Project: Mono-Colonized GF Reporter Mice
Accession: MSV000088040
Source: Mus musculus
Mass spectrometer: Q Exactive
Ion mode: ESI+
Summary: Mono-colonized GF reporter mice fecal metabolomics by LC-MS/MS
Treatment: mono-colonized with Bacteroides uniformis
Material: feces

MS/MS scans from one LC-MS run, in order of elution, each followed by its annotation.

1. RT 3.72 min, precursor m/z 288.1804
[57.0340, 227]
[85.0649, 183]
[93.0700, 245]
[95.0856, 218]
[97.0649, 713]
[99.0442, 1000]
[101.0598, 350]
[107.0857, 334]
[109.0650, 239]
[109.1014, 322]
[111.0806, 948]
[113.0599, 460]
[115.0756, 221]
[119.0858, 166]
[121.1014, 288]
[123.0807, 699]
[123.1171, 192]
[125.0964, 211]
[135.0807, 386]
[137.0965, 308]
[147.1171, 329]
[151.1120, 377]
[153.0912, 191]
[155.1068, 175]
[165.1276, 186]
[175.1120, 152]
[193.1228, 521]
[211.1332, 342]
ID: Ion formula C14H26NO5+; adduct and structure open. Estimated probability 0.96.

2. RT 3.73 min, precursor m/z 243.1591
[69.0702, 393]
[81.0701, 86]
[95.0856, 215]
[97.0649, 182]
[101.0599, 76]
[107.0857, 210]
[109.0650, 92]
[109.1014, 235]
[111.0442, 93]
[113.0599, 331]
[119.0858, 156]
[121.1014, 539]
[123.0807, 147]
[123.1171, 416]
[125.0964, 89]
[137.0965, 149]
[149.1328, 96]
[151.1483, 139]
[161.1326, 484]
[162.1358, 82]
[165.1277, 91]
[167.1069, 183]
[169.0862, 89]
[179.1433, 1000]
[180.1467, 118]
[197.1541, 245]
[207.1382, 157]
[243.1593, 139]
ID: Ion formula C13H23O4+; adduct and structure open. Estimated probability 1.00.

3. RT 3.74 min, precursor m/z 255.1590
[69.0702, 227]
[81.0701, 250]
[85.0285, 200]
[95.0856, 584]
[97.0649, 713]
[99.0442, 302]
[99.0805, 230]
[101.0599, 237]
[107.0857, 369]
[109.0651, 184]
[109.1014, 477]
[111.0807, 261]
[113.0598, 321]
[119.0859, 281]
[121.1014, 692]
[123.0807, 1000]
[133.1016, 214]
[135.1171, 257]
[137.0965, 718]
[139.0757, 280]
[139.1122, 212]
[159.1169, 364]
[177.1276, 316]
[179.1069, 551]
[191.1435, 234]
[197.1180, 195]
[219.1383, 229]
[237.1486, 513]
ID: Ion formula C14H23O4+; adduct and structure open. Estimated probability 1.00.

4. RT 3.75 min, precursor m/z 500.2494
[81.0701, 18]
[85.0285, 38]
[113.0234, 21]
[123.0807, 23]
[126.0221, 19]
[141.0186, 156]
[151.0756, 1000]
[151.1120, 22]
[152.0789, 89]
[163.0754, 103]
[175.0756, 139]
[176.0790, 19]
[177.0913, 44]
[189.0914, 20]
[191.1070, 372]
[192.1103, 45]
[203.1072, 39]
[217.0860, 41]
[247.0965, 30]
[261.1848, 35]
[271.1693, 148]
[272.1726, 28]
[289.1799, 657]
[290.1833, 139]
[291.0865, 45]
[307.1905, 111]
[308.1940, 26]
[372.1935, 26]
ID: C24H38NO10+; most likely C24H34O10 as [M+NH4]+. No structure assigned. Estimated probability 0.99.

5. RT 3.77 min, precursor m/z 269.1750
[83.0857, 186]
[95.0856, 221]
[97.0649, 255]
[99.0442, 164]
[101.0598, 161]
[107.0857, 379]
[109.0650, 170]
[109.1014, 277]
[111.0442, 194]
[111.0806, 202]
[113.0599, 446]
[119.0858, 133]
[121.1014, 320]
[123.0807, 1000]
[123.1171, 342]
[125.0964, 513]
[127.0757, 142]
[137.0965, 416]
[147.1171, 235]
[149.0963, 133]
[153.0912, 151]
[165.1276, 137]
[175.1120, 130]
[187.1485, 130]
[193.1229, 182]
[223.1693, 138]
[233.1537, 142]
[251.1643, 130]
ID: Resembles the [M+H-H2O]+ spectrum of Dihydroartemisinin (CC1CCC2C(C)C(O)OC3OC4(C)CCC1C32OO4, m/z 267.1591); the precursor differs by +H2. That gives C15H25O4+. The formula is firmer than the structure.
